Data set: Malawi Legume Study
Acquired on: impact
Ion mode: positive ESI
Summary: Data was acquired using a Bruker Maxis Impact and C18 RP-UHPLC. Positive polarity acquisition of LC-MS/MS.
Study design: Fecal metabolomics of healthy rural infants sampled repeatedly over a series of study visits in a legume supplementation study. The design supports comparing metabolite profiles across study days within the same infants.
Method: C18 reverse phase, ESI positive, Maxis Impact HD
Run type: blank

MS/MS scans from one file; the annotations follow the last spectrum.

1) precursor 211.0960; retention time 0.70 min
main peaks (>25%): 105.0333 [C7H5O+ (loss of C4H10O3)], 149.0591 [C9H9O2+ (loss of C2H6O2)]
other peaks (<25%): 93.0662, 95.0502 [C6H7O+ (loss of C5H8O3)], 100.0803, 105.0040, 106.0373, 107.0697, 123.1159 [C9H15+ (loss of C2O4)], 133.0982, 148.0518, 150.0281, 150.0587, 155.0710 [C8H11O3+ (loss of C3H4O)], 162.0063, 163.9639, 183.0204, 192.0530, 193.0126, 193.1559, 195.0719, 195.1286, 197.0173, 211.0997
2) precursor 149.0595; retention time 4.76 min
main peaks (>25%): 149.0593 [C9H9O2+ (precursor)]
other peaks (<25%): 77.0406, 88.0395, 88.0699, 102.9789, 105.0335 [C7H5O+ (loss of C2H4O)], 112.8515, 121.0393, 122.0123, 123.9698, 124.9676, 128.0480, 130.0874, 132.0016
3) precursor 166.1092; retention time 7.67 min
main peaks (>25%): 124.0870 [C6H10N3+ (loss of CH2N2)]
other peaks (<25%): 106.0654, 107.0183, 107.0514, 125.0824 [C5H9N4+ (loss of C2H3N)], 142.9686, 148.0860, 149.0716
4) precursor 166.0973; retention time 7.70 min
main peaks (>25%): 124.0867 [C6H10N3+ (loss of C2H2O)], 166.0978 [C8H12N3O+ (precursor)]
other peaks (<25%): 82.0649 [C5H8N+ (loss of C3H4N2O)], 84.0581, 85.0398 [C3H5N2O+ (loss of C5H7N)], 102.9705, 107.0591, 108.0536, 116.9708, 120.0855, 121.0783, 124.0686, 125.0836, 126.0666 [C5H8N3O+ (loss of C3H4)], 141.0166, 147.0970, 148.0878 [C8H10N3+ (loss of H2O)], 149.0218
5) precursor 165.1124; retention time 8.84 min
main peaks (>25%): 124.0864 [C6H10N3+ (loss of C2H3N)], 165.1127 [C8H13N4+ (precursor)]
other peaks (<25%): 83.0608 [C4H7N2+ (loss of C4H6N2)], 85.0770, 107.0580, 121.0739, 123.0917 [C7H11N2+ (loss of CH2N2)], 124.0615, 125.0830 [C5H9N4+ (loss of C3H4)], 132.0688, 148.0631, 148.0854, 149.0880
6) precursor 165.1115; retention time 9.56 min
main peaks (>25%): 124.0868 [C6H10N3+ (loss of C2H3N)], 165.1133 [C8H13N4+ (precursor)]
other peaks (<25%): 83.0610 [C4H7N2+ (loss of C4H6N2)], 84.0468, 123.0914, 125.0810 [C5H9N4+ (loss of C3H4)], 147.0920, 148.0858 [C8H10N3+ (loss of NH3)], 149.0856

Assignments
1 (211.0960): Ion C11H15O4+, likely [M+H]+ of C11H14O4; structure open. Class: Benzene and substituted derivatives.
Candidates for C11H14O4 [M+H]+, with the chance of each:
- 2-(2-Hydroxyethoxy)ethyl benzoate, O=C(OCCOCCO)c1ccccc1, p=51%
- none of these, p=49%
2 (149.0595): Ion C9H9O2+, likely [M+H]+ of C9H8O2; structure open.
Candidates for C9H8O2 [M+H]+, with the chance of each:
- Cinnamic acid, O=C(O)C=Cc1ccccc1, p=43%
- Vinyl benzoate, C=COC(=O)c1ccccc1, p=8%
- none of these, p=49%
3 (166.1092): Ion C7H12N5+, likely [M+H]+ of C7H11N5; structure open.
Candidates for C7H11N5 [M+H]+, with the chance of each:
- 2-(4,6-dimethylpyrimidin-2-yl)guanidine, Cc1cc(C)nc(N=C(N)N)n1, p=21%
- 2-(2,6-dimethylpyrimidin-4-yl)guanidine, Cc1cc(N=C(N)N)nc(C)n1, p=8%
- none of these, p=71%
4 (166.0973): Ion C8H12N3O+, likely [M+H]+ of C8H11N3O; structure open.
Candidates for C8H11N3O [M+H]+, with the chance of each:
- N-(4,6-dimethylpyrimidin-2-yl)acetamide, CC(=O)Nc1nc(C)cc(C)n1, p=6%
- CC(=O)Nc1cnc(C)nc1C (in silico), p=3%
- N-(2,5-dimethylpyrimidin-4-yl)acetamide, CC(=O)Nc1nc(C)ncc1C (in silico), p=3%
- none of these, p=88%
5 (165.1124): Ion formula C8H13N4+; adduct and structure open.
6 (165.1115): Ion formula C8H13N4+; adduct and structure open.
